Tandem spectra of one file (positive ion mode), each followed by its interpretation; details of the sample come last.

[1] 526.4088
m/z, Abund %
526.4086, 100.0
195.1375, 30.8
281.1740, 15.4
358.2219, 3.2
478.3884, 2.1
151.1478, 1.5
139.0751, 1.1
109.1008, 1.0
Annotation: Ion formula probably C30H56NO6+. RT = 473 s.
Fragment ions: 151.1478 = C11H19+ | 195.1375 = C12H19O2+ | 281.1740 = C16H25O4+ | 358.2219 = C18H32NO6+ loss of C12H24 | 478.3884 = C29H52NO4+ loss of CH4O2 | 526.4086 = C30H56NO6+ precursor

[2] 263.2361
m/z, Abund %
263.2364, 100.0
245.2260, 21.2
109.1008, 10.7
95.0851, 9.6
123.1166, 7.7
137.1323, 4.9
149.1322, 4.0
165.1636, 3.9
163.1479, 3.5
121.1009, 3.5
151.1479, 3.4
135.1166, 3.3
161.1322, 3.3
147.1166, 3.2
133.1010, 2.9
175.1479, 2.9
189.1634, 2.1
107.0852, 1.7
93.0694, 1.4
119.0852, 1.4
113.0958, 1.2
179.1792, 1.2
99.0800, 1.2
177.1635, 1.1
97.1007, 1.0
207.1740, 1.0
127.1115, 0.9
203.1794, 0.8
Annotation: Composition C18H31O+; not identified further. RT = 508 s.
Fragment ions: 93.0694 = C7H9+ loss of C11H22O | 95.0851 = C7H11+ loss of C11H20O | 97.1007 = C7H13+ loss of C11H18O | 99.0800 = C6H11O+ loss of C12H20 | 107.0852 = C8H11+ loss of C10H20O | 109.1008 = C8H13+ loss of C10H18O | 113.0958 = C7H13O+ loss of C11H18 | 119.0852 = C9H11+ loss of C9H20O | 121.1009 = C9H13+ loss of C9H18O | 123.1166 = C9H15+ loss of C9H16O | 127.1115 = C8H15O+ loss of C10H16 | 133.1010 = C10H13+ loss of C8H18O | 135.1166 = C10H15+ loss of C8H16O | 137.1323 = C10H17+ loss of C8H14O | 147.1166 = C11H15+ loss of C7H16O | 149.1322 = C11H17+ loss of C7H14O | 151.1479 = C11H19+ loss of C7H12O | 161.1322 = C12H17+ loss of C6H14O | 163.1479 = C12H19+ loss of C6H12O | 165.1636 = C12H21+ loss of C6H10O | 175.1479 = C13H19+ loss of C5H12O | 177.1635 = C13H21+ loss of C5H10O | 179.1792 = C13H23+ loss of C5H8O | 189.1634 = C14H21+ loss of C4H10O | 207.1740 = C14H23O+ loss of C4H8 | 245.2260 = C18H29+ loss of H2O | 263.2364 = C18H31O+ precursor

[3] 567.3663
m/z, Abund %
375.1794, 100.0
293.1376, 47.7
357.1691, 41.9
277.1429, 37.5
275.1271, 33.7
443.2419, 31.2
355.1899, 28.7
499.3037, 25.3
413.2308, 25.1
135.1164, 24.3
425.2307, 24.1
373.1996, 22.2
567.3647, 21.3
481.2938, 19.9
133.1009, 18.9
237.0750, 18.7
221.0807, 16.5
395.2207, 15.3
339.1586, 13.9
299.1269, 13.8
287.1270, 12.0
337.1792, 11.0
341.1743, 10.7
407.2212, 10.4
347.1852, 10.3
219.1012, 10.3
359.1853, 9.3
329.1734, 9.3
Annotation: Composition C35H51O6+; not identified further. RT = 452 s.
Fragment ions: 133.1009 = C10H13+ | 135.1164 = C10H15+ | 219.1012 = C13H15O3+ | 221.0807 = C12H13O4+ | 237.0750 = C12H13O5+ | 275.1271 = C16H19O4+ | 277.1429 = C16H21O4+ | 287.1270 = C17H19O4+ | 293.1376 = C16H21O5+ | 299.1269 = C18H19O4+ | 329.1734 = C20H25O4+ | 337.1792 = C22H25O3+ | 339.1586 = C21H23O4+ | 341.1743 = C21H25O4+ | 347.1852 = C20H27O5+ | 355.1899 = C22H27O4+ | 357.1691 = C21H25O5+ | 359.1853 = C21H27O5+ | 373.1996 = C22H29O5+ loss of C13H22O | 375.1794 = C21H27O6+ loss of C14H24 | 395.2207 = C25H31O4+ loss of C10H20O2 | 407.2212 = C26H31O4+ loss of C9H20O2 | 413.2308 = C25H33O5+ loss of C10H18O | 425.2307 = C26H33O5+ loss of C9H18O | 443.2419 = C26H35O6+ loss of C9H16 | 481.2938 = C30H41O5+ loss of C5H10O | 499.3037 = C30H43O6+ loss of C5H8 | 567.3647 = C35H51O6+ precursor

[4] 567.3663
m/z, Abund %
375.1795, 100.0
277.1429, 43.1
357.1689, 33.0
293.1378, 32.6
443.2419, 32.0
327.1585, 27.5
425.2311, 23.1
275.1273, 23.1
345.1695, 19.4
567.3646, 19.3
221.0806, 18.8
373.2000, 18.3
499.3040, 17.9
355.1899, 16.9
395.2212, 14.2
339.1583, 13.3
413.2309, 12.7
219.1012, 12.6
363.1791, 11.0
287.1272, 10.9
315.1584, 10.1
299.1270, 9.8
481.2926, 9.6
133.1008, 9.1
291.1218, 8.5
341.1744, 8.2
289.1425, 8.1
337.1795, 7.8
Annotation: Composition C35H51O6+; not identified further. RT = 475 s.
Fragment ions: 133.1008 = C10H13+ | 219.1012 = C13H15O3+ | 221.0806 = C12H13O4+ | 275.1273 = C16H19O4+ | 277.1429 = C16H21O4+ | 287.1272 = C17H19O4+ | 289.1425 = C17H21O4+ | 291.1218 = C16H19O5+ | 293.1378 = C16H21O5+ | 299.1270 = C18H19O4+ | 315.1584 = C19H23O4+ | 327.1585 = C20H23O4+ | 337.1795 = C22H25O3+ | 339.1583 = C21H23O4+ | 341.1744 = C21H25O4+ | 345.1695 = C20H25O5+ | 355.1899 = C22H27O4+ | 357.1689 = C21H25O5+ | 363.1791 = C20H27O6+ | 373.2000 = C22H29O5+ loss of C13H22O | 375.1795 = C21H27O6+ loss of C14H24 | 395.2212 = C25H31O4+ loss of C10H20O2 | 413.2309 = C25H33O5+ loss of C10H18O | 425.2311 = C26H33O5+ loss of C9H18O | 443.2419 = C26H35O6+ loss of C9H16 | 481.2926 = C30H41O5+ loss of C5H10O | 499.3040 = C30H43O6+ loss of C5H8 | 567.3646 = C35H51O6+ precursor

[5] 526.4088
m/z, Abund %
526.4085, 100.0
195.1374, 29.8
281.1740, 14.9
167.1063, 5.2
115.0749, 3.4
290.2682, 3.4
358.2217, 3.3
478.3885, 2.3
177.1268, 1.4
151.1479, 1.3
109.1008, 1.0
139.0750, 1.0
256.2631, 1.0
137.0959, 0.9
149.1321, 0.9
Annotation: Ion formula probably C30H56NO6+. RT = 464 s.
Fragment ions: 115.0749 = C6H11O2+ | 151.1479 = C11H19+ | 167.1063 = C10H15O2+ | 177.1268 = C12H17O+ | 195.1374 = C12H19O2+ | 281.1740 = C16H25O4+ | 290.2682 = C16H36NO3+ | 358.2217 = C18H32NO6+ loss of C12H24 | 478.3885 = C29H52NO4+ loss of CH4O2 | 526.4085 = C30H56NO6+ precursor

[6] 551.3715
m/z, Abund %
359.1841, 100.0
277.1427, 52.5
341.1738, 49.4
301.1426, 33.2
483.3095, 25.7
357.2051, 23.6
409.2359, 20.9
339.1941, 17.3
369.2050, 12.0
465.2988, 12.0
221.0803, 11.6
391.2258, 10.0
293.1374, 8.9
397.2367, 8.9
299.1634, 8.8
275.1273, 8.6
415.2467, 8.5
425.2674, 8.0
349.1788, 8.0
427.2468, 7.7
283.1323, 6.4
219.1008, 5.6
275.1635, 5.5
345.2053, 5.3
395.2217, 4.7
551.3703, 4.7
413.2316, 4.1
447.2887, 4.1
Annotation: Ion formula probably C35H51O5+. RT = 464 s.
Fragment ions: 219.1008 = C13H15O3+ | 221.0803 = C12H13O4+ | 275.1273 = C16H19O4+ | 275.1635 = C17H23O3+ | 277.1427 = C16H21O4+ | 283.1323 = C18H19O3+ | 293.1374 = C16H21O5+ | 299.1634 = C19H23O3+ | 301.1426 = C18H21O4+ | 339.1941 = C22H27O3+ | 341.1738 = C21H25O4+ | 345.2053 = C21H29O4+ | 349.1788 = C23H25O3+ | 357.2051 = C22H29O4+ loss of C13H22O | 359.1841 = C21H27O5+ loss of C14H24 | 369.2050 = C23H29O4+ loss of C12H22O | 391.2258 = C26H31O3+ loss of C9H20O2 | 395.2217 = C25H31O4+ loss of C10H20O | 397.2367 = C25H33O4+ loss of C10H18O | 409.2359 = C26H33O4+ loss of C9H18O | 413.2316 = C25H33O5+ loss of C10H18 | 415.2467 = C25H35O5+ loss of C10H16 | 425.2674 = C27H37O4+ loss of C8H14O | 427.2468 = C26H35O5+ loss of C9H16 | 447.2887 = C30H39O3+ loss of C5H12O2 | 465.2988 = C30H41O4+ loss of C5H10O | 483.3095 = C30H43O5+ loss of C5H8 | 551.3703 = C35H51O5+ precursor

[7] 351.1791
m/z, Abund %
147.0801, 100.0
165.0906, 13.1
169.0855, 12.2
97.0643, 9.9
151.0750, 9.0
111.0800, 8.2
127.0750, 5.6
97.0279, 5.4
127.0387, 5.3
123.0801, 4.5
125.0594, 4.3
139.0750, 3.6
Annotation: Composition C19H27O6+; not identified further. RT = 462 s.
Fragment ions: 97.0279 = C5H5O2+ | 97.0643 = C6H9O+ | 111.0800 = C7H11O+ | 123.0801 = C8H11O+ | 125.0594 = C7H9O2+ | 127.0387 = C6H7O3+ | 127.0750 = C7H11O2+ | 147.0801 = C10H11O+ | 151.0750 = C9H11O2+ | 165.0906 = C10H13O2+ loss of C9H14O4 | 169.0855 = C9H13O3+ loss of C10H14O3

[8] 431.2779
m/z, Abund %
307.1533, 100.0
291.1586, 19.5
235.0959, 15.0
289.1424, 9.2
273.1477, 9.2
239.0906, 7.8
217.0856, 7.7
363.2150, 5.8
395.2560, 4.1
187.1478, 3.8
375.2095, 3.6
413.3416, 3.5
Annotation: Composition C26H39O5+; not identified further. RT = 513 s.
Fragment ions: 217.0856 = C13H13O3+ | 235.0959 = C13H15O4+ loss of C13H24O | 239.0906 = C12H15O5+ loss of C14H24 | 273.1477 = C17H21O3+ loss of C9H18O2 | 289.1424 = C17H21O4+ loss of C9H18O | 291.1586 = C17H23O4+ loss of C9H16O | 307.1533 = C17H23O5+ loss of C9H16 | 363.2150 = C21H31O5+ loss of C5H8 | 395.2560 = C26H35O3+ loss of 2 H2O

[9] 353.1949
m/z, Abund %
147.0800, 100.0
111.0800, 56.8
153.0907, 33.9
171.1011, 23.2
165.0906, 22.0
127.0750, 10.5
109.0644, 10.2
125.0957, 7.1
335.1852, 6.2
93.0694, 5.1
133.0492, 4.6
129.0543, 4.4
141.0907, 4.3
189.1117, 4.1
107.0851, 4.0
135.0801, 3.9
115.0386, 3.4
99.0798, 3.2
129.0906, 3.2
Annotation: Composition C19H29O6+; not identified further. RT = 470 s.
Fragment ions: 93.0694 = C7H9+ | 107.0851 = C8H11+ | 109.0644 = C7H9O+ | 111.0800 = C7H11O+ | 125.0957 = C8H13O+ | 127.0750 = C7H11O2+ | 129.0543 = C6H9O3+ | 133.0492 = C5H9O4+ | 141.0907 = C8H13O2+ | 147.0800 = C10H11O+ | 153.0907 = C9H13O2+ | 165.0906 = C10H13O2+ loss of C9H16O4 | 171.1011 = C9H15O3+ loss of C10H14O3 | 189.1117 = C9H17O4+ loss of C10H12O2 | 335.1852 = C19H27O5+ loss of H2O

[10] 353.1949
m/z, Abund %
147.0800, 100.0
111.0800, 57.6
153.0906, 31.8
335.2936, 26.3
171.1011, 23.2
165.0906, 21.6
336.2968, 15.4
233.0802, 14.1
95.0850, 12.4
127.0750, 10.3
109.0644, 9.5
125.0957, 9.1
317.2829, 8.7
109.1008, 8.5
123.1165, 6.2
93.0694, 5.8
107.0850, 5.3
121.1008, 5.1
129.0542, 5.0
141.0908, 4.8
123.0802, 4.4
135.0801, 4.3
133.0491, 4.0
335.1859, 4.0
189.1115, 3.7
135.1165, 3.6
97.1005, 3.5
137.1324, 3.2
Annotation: C19H29O6+; most likely C19H28O6 as [M+H]+. No structure assigned. RT = 481 s.
Fragment ions: 93.0694 = C7H9+ | 95.0850 = C7H11+ | 107.0850 = C8H11+ | 109.0644 = C7H9O+ | 109.1008 = C8H13+ | 111.0800 = C7H11O+ | 121.1008 = C9H13+ | 123.0802 = C8H11O+ | 123.1165 = C9H15+ | 125.0957 = C8H13O+ | 127.0750 = C7H11O2+ | 129.0542 = C6H9O3+ | 133.0491 = C5H9O4+ | 135.0801 = C9H11O+ | 141.0908 = C8H13O2+ | 147.0800 = C10H11O+ | 153.0906 = C9H13O2+ | 165.0906 = C10H13O2+ loss of C9H16O4 | 171.1011 = C9H15O3+ loss of C10H14O3

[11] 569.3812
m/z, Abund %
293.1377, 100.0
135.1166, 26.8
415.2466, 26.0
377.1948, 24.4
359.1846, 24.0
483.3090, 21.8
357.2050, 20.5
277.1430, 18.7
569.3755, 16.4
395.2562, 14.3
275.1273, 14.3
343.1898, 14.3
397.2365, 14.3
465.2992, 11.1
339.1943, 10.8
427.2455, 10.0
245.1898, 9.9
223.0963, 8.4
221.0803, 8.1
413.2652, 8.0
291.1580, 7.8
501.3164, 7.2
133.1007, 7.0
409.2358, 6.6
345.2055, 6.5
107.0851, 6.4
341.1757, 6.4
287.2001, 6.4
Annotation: C35H53O6+; most likely C35H52O6 as [M+H]+. No structure assigned. RT = 472 s.
Fragment ions: 107.0851 = C8H11+ | 133.1007 = C10H13+ | 135.1166 = C10H15+ | 221.0803 = C12H13O4+ | 223.0963 = C12H15O4+ | 245.1898 = C17H25O+ | 275.1273 = C16H19O4+ | 277.1430 = C16H21O4+ | 287.2001 = C19H27O2+ | 291.1580 = C17H23O4+ | 293.1377 = C16H21O5+ | 339.1943 = C22H27O3+ | 343.1898 = C21H27O4+ | 345.2055 = C21H29O4+ | 357.2050 = C22H29O4+ | 359.1846 = C21H27O5+ | 377.1948 = C21H29O6+ loss of C14H24 | 395.2562 = C26H35O3+ loss of C9H18O3 | 397.2365 = C25H33O4+ loss of C10H20O2 | 409.2358 = C26H33O4+ loss of C9H20O2 | 415.2466 = C25H35O5+ loss of C10H18O | 427.2455 = C26H35O5+ loss of C9H18O | 465.2992 = C30H41O4+ loss of C5H12O2 | 483.3090 = C30H43O5+ loss of C5H10O | 569.3755 = C35H53O6+ precursor

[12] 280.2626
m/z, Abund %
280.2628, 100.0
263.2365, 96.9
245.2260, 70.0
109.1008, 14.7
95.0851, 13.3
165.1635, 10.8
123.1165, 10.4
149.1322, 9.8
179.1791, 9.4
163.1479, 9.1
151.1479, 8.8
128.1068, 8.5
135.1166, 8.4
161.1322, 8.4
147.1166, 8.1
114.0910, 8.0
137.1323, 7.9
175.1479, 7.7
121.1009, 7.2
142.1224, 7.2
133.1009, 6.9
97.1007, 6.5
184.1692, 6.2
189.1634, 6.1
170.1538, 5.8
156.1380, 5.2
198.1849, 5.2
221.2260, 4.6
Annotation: Composition C18H34NO+; not identified further. RT = 506 s.
Fragment ions: 95.0851 = C7H11+ loss of C11H23NO | 97.1007 = C7H13+ loss of C11H21NO | 109.1008 = C8H13+ loss of C10H21NO | 114.0910 = C6H12NO+ loss of C12H22 | 121.1009 = C9H13+ loss of C9H21NO | 123.1165 = C9H15+ loss of C9H19NO | 128.1068 = C7H14NO+ loss of C11H20 | 133.1009 = C10H13+ loss of C8H21NO | 135.1166 = C10H15+ loss of C8H19NO | 137.1323 = C10H17+ loss of C8H17NO | 142.1224 = C8H16NO+ loss of C10H18 | 147.1166 = C11H15+ loss of C7H19NO | 149.1322 = C11H17+ loss of C7H17NO | 151.1479 = C11H19+ loss of C7H15NO | 156.1380 = C9H18NO+ loss of C9H16 | 163.1479 = C12H19+ loss of C6H15NO | 165.1635 = C12H21+ loss of C6H13NO | 170.1538 = C10H20NO+ loss of C8H14 | 179.1791 = C13H23+ loss of C5H11NO | 184.1692 = C11H22NO+ loss of C7H12 | 198.1849 = C12H24NO+ loss of C6H10 | 221.2260 = C16H29+ loss of C2H5NO | 245.2260 = C18H29+ loss of H2O + NH3 | 263.2365 = C18H31O+ loss of NH3 | 280.2628 = C18H34NO+ precursor

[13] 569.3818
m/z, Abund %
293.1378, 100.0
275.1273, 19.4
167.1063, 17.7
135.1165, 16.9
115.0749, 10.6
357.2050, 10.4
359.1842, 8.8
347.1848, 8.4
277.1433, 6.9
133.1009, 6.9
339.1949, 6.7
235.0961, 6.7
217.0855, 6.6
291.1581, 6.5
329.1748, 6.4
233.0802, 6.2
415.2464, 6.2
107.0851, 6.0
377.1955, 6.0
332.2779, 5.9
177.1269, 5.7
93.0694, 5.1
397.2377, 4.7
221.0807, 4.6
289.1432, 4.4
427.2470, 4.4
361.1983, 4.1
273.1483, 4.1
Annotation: C35H53O6+; most likely C35H52O6 as [M+H]+. No structure assigned. RT = 460 s.
Fragment ions: 93.0694 = C7H9+ | 107.0851 = C8H11+ | 115.0749 = C6H11O2+ | 133.1009 = C10H13+ | 135.1165 = C10H15+ | 167.1063 = C10H15O2+ | 177.1269 = C12H17O+ | 217.0855 = C13H13O3+ | 221.0807 = C12H13O4+ | 233.0802 = C13H13O4+ | 235.0961 = C13H15O4+ | 273.1483 = C17H21O3+ | 275.1273 = C16H19O4+ | 277.1433 = C16H21O4+ | 289.1432 = C17H21O4+ | 291.1581 = C17H23O4+ | 293.1378 = C16H21O5+ | 329.1748 = C20H25O4+ | 339.1949 = C22H27O3+ | 347.1848 = C20H27O5+ | 357.2050 = C22H29O4+ | 359.1842 = C21H27O5+ | 361.1983 = C21H29O5+ | 377.1955 = C21H29O6+ loss of C14H24 | 397.2377 = C25H33O4+ loss of C10H20O2 | 415.2464 = C25H35O5+ loss of C10H18O | 427.2470 = C26H35O5+ loss of C9H18O

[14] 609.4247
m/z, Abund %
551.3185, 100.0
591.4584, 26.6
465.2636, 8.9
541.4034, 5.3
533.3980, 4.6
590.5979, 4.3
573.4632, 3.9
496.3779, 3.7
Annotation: Not annotated. RT = 509 s

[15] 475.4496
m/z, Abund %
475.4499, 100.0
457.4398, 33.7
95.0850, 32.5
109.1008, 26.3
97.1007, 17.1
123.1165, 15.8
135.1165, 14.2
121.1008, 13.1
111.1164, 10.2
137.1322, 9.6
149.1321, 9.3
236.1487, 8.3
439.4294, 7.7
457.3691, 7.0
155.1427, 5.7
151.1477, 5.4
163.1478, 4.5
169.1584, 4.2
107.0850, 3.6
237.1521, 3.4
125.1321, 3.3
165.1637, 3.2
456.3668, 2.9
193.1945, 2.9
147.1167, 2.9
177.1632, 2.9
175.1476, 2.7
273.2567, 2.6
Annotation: Composition C32H59O2+; not identified further. RT = 490 s.
Fragment ions: 95.0850 = C7H11+ | 97.1007 = C7H13+ | 107.0850 = C8H11+ | 109.1008 = C8H13+ | 111.1164 = C8H15+ | 121.1008 = C9H13+ | 123.1165 = C9H15+ | 125.1321 = C9H17+ | 135.1165 = C10H15+ | 137.1322 = C10H17+ | 147.1167 = C11H15+ | 149.1321 = C11H17+ | 151.1477 = C11H19+ | 155.1427 = C10H19O+ | 163.1478 = C12H19+ | 165.1637 = C12H21+ | 169.1584 = C11H21O+ | 175.1476 = C13H19+ | 177.1632 = C13H21+ | 193.1945 = C14H25+ | 273.2567 = C20H33+ | 439.4294 = C32H55+ loss of 2 H2O | 457.4398 = C32H57O+ loss of H2O | 475.4499 = C32H59O2+ precursor

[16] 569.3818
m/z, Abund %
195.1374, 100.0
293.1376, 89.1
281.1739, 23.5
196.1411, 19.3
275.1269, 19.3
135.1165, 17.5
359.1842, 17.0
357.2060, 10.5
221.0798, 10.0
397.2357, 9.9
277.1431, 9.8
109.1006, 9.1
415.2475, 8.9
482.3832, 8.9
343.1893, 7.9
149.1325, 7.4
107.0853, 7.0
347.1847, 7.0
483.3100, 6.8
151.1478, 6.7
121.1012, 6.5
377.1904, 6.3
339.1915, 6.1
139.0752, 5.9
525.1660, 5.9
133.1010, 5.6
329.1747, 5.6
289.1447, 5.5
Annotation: C35H53O6+; most likely C35H52O6 as [M+H]+. No structure assigned. RT = 488 s.
Fragment ions: 107.0853 = C8H11+ | 109.1006 = C8H13+ | 121.1012 = C9H13+ | 133.1010 = C10H13+ | 135.1165 = C10H15+ | 139.0752 = C8H11O2+ | 149.1325 = C11H17+ | 151.1478 = C11H19+ | 195.1374 = C12H19O2+ | 221.0798 = C12H13O4+ | 275.1269 = C16H19O4+ | 277.1431 = C16H21O4+ | 281.1739 = C16H25O4+ | 293.1376 = C16H21O5+ | 329.1747 = C20H25O4+ | 343.1893 = C21H27O4+ | 347.1847 = C20H27O5+ | 357.2060 = C22H29O4+ | 359.1842 = C21H27O5+ | 397.2357 = C25H33O4+ loss of C10H20O2 | 415.2475 = C25H35O5+ loss of C10H18O | 483.3100 = C30H43O5+ loss of C5H10O

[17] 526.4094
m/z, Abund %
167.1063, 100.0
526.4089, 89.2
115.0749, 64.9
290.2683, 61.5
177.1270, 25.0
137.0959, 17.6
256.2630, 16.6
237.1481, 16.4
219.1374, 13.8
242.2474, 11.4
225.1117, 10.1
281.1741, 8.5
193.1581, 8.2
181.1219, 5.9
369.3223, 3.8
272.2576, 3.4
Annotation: Ion formula probably C30H56NO6+. RT = 454 s.
Fragment ions: 115.0749 = C6H11O2+ | 137.0959 = C9H13O+ | 167.1063 = C10H15O2+ | 177.1270 = C12H17O+ | 181.1219 = C11H17O2+ | 193.1581 = C13H21O+ | 219.1374 = C14H19O2+ | 225.1117 = C12H17O4+ | 237.1481 = C14H21O3+ | 242.2474 = C15H32NO+ | 256.2630 = C16H34NO+ | 281.1741 = C16H25O4+ | 290.2683 = C16H36NO3+ | 526.4089 = C30H56NO6+ precursor

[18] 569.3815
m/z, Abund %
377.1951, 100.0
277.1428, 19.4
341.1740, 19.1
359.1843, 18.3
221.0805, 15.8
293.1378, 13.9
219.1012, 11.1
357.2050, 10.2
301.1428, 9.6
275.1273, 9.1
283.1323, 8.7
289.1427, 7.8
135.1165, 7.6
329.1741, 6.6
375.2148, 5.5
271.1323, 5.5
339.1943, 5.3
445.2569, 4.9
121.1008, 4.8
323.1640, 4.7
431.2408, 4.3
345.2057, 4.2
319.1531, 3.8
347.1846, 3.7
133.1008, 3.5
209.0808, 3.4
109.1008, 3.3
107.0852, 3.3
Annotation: C35H53O6+; most likely C35H52O6 as [M+H]+. No structure assigned. RT = 507 s.
Fragment ions: 121.1008 = C9H13+ | 135.1165 = C10H15+ | 219.1012 = C13H15O3+ | 221.0805 = C12H13O4+ | 271.1323 = C17H19O3+ | 275.1273 = C16H19O4+ | 277.1428 = C16H21O4+ | 283.1323 = C18H19O3+ | 289.1427 = C17H21O4+ | 293.1378 = C16H21O5+ | 301.1428 = C18H21O4+ | 323.1640 = C21H23O3+ | 329.1741 = C20H25O4+ | 339.1943 = C22H27O3+ | 341.1740 = C21H25O4+ | 345.2057 = C21H29O4+ | 357.2050 = C22H29O4+ | 359.1843 = C21H27O5+ | 375.2148 = C22H31O5+ loss of C13H22O | 377.1951 = C21H29O6+ loss of C14H24 | 431.2408 = C25H35O6+ loss of C10H18 | 445.2569 = C26H37O6+ loss of C9H16

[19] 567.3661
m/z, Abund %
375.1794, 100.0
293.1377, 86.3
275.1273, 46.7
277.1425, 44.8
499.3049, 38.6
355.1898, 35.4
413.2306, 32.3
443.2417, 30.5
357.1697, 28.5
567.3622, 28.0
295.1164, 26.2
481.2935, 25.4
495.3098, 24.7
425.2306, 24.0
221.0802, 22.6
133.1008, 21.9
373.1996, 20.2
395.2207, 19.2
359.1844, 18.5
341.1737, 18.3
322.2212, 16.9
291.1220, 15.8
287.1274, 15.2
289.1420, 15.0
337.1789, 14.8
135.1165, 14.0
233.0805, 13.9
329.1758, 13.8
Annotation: Composition C35H51O6+; not identified further. RT = 466 s.
Fragment ions: 133.1008 = C10H13+ | 135.1165 = C10H15+ | 221.0802 = C12H13O4+ | 233.0805 = C13H13O4+ | 275.1273 = C16H19O4+ | 277.1425 = C16H21O4+ | 287.1274 = C17H19O4+ | 289.1420 = C17H21O4+ | 291.1220 = C16H19O5+ | 293.1377 = C16H21O5+ | 295.1164 = C15H19O6+ | 337.1789 = C22H25O3+ | 341.1737 = C21H25O4+ | 355.1898 = C22H27O4+ | 357.1697 = C21H25O5+ | 359.1844 = C21H27O5+ | 373.1996 = C22H29O5+ loss of C13H22O | 375.1794 = C21H27O6+ loss of C14H24 | 395.2207 = C25H31O4+ loss of C10H20O2 | 413.2306 = C25H33O5+ loss of C10H18O | 425.2306 = C26H33O5+ loss of C9H18O | 443.2417 = C26H35O6+ loss of C9H16 | 481.2935 = C30H41O5+ loss of C5H10O | 495.3098 = C31H43O5+ loss of C4H8O | 499.3049 = C30H43O6+ loss of C5H8 | 567.3622 = C35H51O6+ precursor

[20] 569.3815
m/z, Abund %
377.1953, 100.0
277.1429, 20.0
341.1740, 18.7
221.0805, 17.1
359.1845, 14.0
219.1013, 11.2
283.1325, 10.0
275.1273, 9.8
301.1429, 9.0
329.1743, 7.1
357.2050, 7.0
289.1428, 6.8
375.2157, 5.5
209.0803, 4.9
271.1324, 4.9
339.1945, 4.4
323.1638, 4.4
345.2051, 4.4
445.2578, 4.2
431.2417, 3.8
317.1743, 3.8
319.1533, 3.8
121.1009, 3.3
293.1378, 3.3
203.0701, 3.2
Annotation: C35H53O6+; most likely C35H52O6 as [M+H]+. No structure assigned. RT = 497 s.
Fragment ions: 209.0803 = C11H13O4+ | 219.1013 = C13H15O3+ | 221.0805 = C12H13O4+ | 271.1324 = C17H19O3+ | 275.1273 = C16H19O4+ | 277.1429 = C16H21O4+ | 283.1325 = C18H19O3+ | 289.1428 = C17H21O4+ | 301.1429 = C18H21O4+ | 323.1638 = C21H23O3+ | 329.1743 = C20H25O4+ | 339.1945 = C22H27O3+ | 341.1740 = C21H25O4+ | 345.2051 = C21H29O4+ | 357.2050 = C22H29O4+ | 359.1845 = C21H27O5+ | 375.2157 = C22H31O5+ loss of C13H22O | 377.1953 = C21H29O6+ loss of C14H24 | 445.2578 = C26H37O6+ loss of C9H16

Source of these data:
Source given for the study: soil microbial community
Instrument: LTQ Orbitrap Velos Pro
Study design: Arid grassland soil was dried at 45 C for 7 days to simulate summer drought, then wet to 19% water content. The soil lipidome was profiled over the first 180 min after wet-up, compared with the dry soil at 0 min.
Sample metadata: time: 0 min after wet-up; material: arid grassland soil; method: LC-MS/MS positive mode, reversed-phase lipidomics; treatment: dry soil, no rewetting
Dataset: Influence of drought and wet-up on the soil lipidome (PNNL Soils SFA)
Tags: soil lipidomics, drought, wet-up
Accession: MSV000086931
